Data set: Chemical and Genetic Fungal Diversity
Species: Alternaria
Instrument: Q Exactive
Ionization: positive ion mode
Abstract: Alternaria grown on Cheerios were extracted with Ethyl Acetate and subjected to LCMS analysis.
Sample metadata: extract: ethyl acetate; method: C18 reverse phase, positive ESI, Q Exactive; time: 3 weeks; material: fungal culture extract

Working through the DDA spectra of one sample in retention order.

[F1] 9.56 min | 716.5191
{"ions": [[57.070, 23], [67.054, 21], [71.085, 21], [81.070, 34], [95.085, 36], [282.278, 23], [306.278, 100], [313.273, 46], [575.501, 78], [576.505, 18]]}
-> Lipid: PE 34:2 (C39H74NO8P, [M+H]+).
Annotated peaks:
  575.501: C37H67O4+
  313.273: C19H37O3+
  306.278: C20H36NO+
  282.278: C18H36NO+
  95.085: C7H11+
  81.070: C6H9+
  71.085: C5H11+
  67.054: C5H7+
  57.070: C4H9+

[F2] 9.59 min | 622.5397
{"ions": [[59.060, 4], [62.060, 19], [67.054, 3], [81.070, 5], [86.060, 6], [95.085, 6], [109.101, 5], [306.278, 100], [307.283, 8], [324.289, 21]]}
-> Ion formula C38H72NO5+; adduct and structure open. Class: Fatty Acyls. Estimated probability 0.95.
Annotated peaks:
  324.289: C20H38NO2+
  306.278: C20H36NO+
  109.101: C8H13+
  95.085: C7H11+
  86.060: C4H8NO+
  81.070: C6H9+
  62.060: C2H8NO+

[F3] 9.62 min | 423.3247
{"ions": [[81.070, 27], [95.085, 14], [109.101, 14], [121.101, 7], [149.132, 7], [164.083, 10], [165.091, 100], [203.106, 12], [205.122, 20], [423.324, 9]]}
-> Ion formula C29H43O2+; adduct and structure open. Class: Prenol lipids. Estimated probability 1.00.
Annotated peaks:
  423.324: precursor
  205.122: C13H17O2+
  203.106: C13H15O2+
  165.091: C10H13O2+
  164.083: C10H12O2+•
  149.132: C11H17+
  109.101: C8H13+
  95.085: C7H11+
  81.070: C6H9+
Chance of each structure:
  0.30 Vatiquinone, CC(C)=CCCC(C)=CCCC(C)=CCCC(C)(O)CCC1=C(C)C(=O)C(C)=C(C)C1=O as [M+H-H2O]+
  0.10 CC(C)=CCCC(C)=CC=CC(C)=CCCC1(C)CCc2c(C)c(O)c(C)c(C)c2O1 as [M+H]+
  0.60 other

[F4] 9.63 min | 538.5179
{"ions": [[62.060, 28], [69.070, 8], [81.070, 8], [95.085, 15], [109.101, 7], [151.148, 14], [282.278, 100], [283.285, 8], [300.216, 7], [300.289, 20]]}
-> Ion C34H68NO3+, likely [M+H]+ of C34H67NO3; structure open. Class: Fatty Acyls. Estimated probability 0.91.
Annotated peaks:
  300.289: C18H38NO2+
  282.278: C18H36NO+
  151.148: C11H19+
  109.101: C8H13+
  95.085: C7H11+
  81.070: C6H9+
  69.070: C5H9+
  62.060: C2H8NO+
Chance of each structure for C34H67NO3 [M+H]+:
  0.14 2-(hexadecanoylamino)ethyl hexadecanoate, CCCCCCCCCCCCCCCC(=O)NCCOC(=O)CCCCCCCCCCCCCCC
  0.14 N-hexadecanoyl-N-(2-hydroxyethyl)hexadecanamide, CCCCCCCCCCCCCCCC(=O)N(CCO)C(=O)CCCCCCCCCCCCCCC
  0.04 2-(2-heptylnonanoylamino)ethyl 2-hexyldecanoate, CCCCCCCCC(CCCCCC)C(=O)OCCNC(=O)C(CCCCCCC)CCCCCCC
  0.68 other

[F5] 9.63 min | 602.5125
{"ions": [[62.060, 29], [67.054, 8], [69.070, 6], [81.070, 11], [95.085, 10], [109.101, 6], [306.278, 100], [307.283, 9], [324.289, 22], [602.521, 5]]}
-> Best ion formula, uncertain: C38H68NO4+. Estimated probability 0.85.
Annotated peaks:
  324.289: C20H38NO2+
  306.278: C20H36NO+
  109.101: C8H13+
  95.085: C7H11+
  81.070: C6H9+
  69.070: C5H9+
  67.054: C5H7+
  62.060: C2H8NO+

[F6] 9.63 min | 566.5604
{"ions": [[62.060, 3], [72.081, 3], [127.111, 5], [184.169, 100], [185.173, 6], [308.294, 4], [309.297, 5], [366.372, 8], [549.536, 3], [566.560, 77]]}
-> Ion C35H72N3O2+, likely [M+H]+ of C35H71N3O2; structure open. Class: Fatty Acyls. Estimated probability 0.87.
Annotated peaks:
  566.560: precursor
  366.372: C24H48NO+
  184.169: C11H22NO+
  127.111: C8H15O+
Chance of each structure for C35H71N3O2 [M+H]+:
  0.14 CCCCCCCCCCCCCCCCCCCC(=O)NCCCCNCCCNC(=O)CCCCCCC (in silico)
  0.86 other

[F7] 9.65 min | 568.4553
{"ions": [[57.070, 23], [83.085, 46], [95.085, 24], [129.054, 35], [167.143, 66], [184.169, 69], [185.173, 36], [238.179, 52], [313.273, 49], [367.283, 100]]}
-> Best ion formula, uncertain: C33H62NO6+. Estimated probability 0.83.
Annotated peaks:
  367.283: C22H39O4+
  313.273: C19H37O3+
  238.179: C14H24NO2+
  184.169: C11H22NO+
  167.143: C11H19O+
  129.054: C6H9O3+
  95.085: C7H11+
  83.085: C6H11+
  57.070: C4H9+

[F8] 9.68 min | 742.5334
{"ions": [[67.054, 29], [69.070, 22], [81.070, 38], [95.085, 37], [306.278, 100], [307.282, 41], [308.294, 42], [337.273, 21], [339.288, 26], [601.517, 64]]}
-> phosphatidylethanolamine; PE 36:3; C41H76NO8P; [M+H]+.
Annotated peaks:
  601.517: C39H69O4+
  339.288: C21H39O3+
  337.273: C21H37O3+
  308.294: C20H38NO+
  306.278: C20H36NO+
  95.085: C7H11+
  81.070: C6H9+
  69.070: C5H9+
  67.054: C5H7+

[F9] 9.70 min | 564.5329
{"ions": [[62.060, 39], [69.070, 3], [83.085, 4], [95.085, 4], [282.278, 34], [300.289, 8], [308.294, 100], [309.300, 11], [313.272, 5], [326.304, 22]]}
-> Ion C36H70NO3+, likely [M+H]+ of C36H69NO3; structure open. Class: Fatty Acyls. Estimated probability 0.92.
Annotated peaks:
  326.304: C20H40NO2+
  313.272: C19H37O3+
  308.294: C20H38NO+
  300.289: C18H38NO2+
  282.278: C18H36NO+
  83.085: C6H11+
  62.060: C2H8NO+
Chance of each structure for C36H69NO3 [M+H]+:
  0.19 N-hexadecanoyl-N-(2-hydroxyethyl)octadec-9-enamide, CCCCCCCCC=CCCCCCCCC(=O)N(CCO)C(=O)CCCCCCCCCCCCCCC
  0.10 CCCCCCCCC=CCCCCCCCC(=O)NCCOC(=O)CCCCCCCCCCCCCCC (in silico)
  0.07 CCCCCCCCC=CCCCCCCCC(=O)OCCNC(=O)CCCCCCCCCCCCCCC (in silico)
  0.64 other

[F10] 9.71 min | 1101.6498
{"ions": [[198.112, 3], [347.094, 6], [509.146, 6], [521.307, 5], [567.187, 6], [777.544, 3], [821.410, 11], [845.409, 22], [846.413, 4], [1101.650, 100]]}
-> Not annotated.

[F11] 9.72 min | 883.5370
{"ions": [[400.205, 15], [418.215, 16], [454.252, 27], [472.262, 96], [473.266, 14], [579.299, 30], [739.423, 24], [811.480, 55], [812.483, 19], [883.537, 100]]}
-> Unassigned.

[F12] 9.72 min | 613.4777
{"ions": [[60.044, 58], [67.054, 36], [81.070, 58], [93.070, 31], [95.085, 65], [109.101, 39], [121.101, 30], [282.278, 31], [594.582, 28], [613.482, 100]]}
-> Ion C39H65O5+, likely [M+H]+ of C39H64O5; structure open. Class: Glycerolipids. Estimated probability 0.92.
Annotated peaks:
  613.482: precursor
  109.101: C8H13+
  95.085: C7H11+
  93.070: C7H9+
  81.070: C6H9+
  67.054: C5H7+
